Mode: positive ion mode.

{"id": 1, "parentMz": 378.2381, "charge": "1+", "msms": [[72.0808, 5, "C4H10N+"], [84.0810, 5, "C5H10N+"], [86.0962, 10, "C5H12N+"], [120.0802, 100], [121.0820, 8], [124.0750, 6, "C7H10NO+"], [130.0845, 3], [159.0914, 3], [166.0866, 3], [172.1146, 5], [180.1009, 38, "C10H14NO2+"], [181.1028, 3], [185.1646, 5, "C10H21N2O+"], [217.1364, 6], [218.1171, 9, "C13H16NO2+"], [219.1483, 16, "C13H19N2O+"], [229.1558, 4], [231.1712, 3], [279.1695, 3], [283.1805, 3], [343.2018, 4, "C20H27N2O3+"], [376.2485, 5]]}
Result: C20H32N3O4+; most likely C20H31N3O4 as [M+H]+. No structure assigned. Retention time: 193 s.

{"id": 2, "parentMz": 319.1650, "charge": "1+", "msms": [[84.0805, 5, "C5H10N+"], [106.0643, 9, "C7H8N+"], [108.0792, 6, "C7H10N+"], [120.0810, 6], [124.0754, 12, "C7H10NO+"], [134.0597, 19, "C8H8NO+"], [134.0975, 4], [135.0664, 11, "C8H9NO+•"], [136.0755, 8, "C8H10NO+"], [148.0748, 100, "C9H10NO+"], [149.0797, 16], [166.0855, 62, "C9H12NO2+"], [176.0701, 19, "C10H10NO2+"], [180.1026, 6], [194.0811, 72, "C10H12NO3+"], [194.1175, 9, "C11H16NO2+"], [195.0844, 11], [216.1027, 7], [230.1157, 8, "C14H16NO2+"], [258.1120, 14, "C15H16NO3+"], [259.1446, 6], [273.1574, 4, "C16H21N2O2+"]]}
Result: C17H23N2O4+; most likely C17H22N2O4 as [M+H]+. No structure assigned. Retention time: 210 s.

{"id": 3, "parentMz": 345.2174, "charge": "1+", "msms": [[91.0534, 11, "C7H7+"], [113.0592, 9, "C6H9O2+"], [146.0596, 36, "C9H8NO+"], [147.0573, 13], [149.0712, 9, "C8H9N2O+"], [161.0725, 12], [175.0835, 11], [180.1012, 76, "C10H14NO2+"], [184.0750, 22, "C12H10NO+"], [205.0608, 14, "C10H9N2O3+"], [206.0683, 17, "C10H10N2O3+•"], [216.0657, 11, "C12H10NO3+"], [219.0762, 26, "C11H11N2O3+"], [240.2313, 36], [256.2627, 10], [284.2007, 51, "C19H26NO+"], [285.1965, 100, "C18H25N2O+"], [286.1985, 19], [287.2116, 12, "C18H27N2O+"], [315.0492, 18], [329.0937, 9], [345.2169, 43, "C20H29N2O3+ (precursor)"]]}
Result: Formula C20H28N2O3 ([M+H]+), rings plus double bonds: 8. No structure assigned. Retention time: 277 s.

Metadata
Species: Homo sapiens
MS platform: maXis
Study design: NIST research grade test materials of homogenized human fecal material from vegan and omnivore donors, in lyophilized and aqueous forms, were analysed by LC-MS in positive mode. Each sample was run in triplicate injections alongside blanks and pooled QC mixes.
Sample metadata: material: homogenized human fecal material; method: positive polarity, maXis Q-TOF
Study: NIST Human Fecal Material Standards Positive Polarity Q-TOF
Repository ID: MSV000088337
